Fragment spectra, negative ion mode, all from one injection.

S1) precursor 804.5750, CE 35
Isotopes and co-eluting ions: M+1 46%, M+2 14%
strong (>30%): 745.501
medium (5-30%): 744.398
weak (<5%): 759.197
Composition C43H83NO10P-; not identified further. Eluted at 92.9 min.
Fragment ions: 745.501 C40H74O10P-

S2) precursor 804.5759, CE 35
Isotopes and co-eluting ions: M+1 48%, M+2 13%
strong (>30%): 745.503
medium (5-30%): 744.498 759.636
Composition C43H83NO10P-; not identified further. Eluted at 93.9 min.
Fragment ions: 745.503 C40H74O10P-; 744.498 C40H73O10P-•

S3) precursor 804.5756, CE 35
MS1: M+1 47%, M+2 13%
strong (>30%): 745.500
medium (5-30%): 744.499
Composition C43H83NO10P-; not identified further. Likely class: Glycerophospholipids. Eluted at 94.3 min.
Fragment ions: 745.500 C40H74O10P-

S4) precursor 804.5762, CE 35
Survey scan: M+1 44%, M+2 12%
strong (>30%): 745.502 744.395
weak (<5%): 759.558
Composition C43H83NO10P-; not identified further. Likely class: Glycerophospholipids. Eluted at 94.9 min.
Fragment ions: 745.502 C40H74O10P-

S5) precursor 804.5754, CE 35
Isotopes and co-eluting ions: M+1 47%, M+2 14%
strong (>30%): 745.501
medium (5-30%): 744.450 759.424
Composition C43H83NO10P-; not identified further. Eluted at 96.3 min.
Fragment ions: 745.501 C40H74O10P-

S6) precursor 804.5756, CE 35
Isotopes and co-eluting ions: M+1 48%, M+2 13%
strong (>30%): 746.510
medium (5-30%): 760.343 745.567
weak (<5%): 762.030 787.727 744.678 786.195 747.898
Composition C43H83NO10P-; not identified further. Likely class: Glycerophospholipids. Eluted at 96.5 min.
Fragment ions: 746.510 C40H75O10P-•

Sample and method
Listed for the study as a whole: Petroselinum crispum, blank sample
MS platform: LTQ-FT (Thermo Fisher Scientific)
Sample metadata: treatment: greenhouse grown, 34S labeled; tissue: shoot; organism: Petroselinum crispum; cultivar: Paramount
Data set: LC-MS analysis of parsley
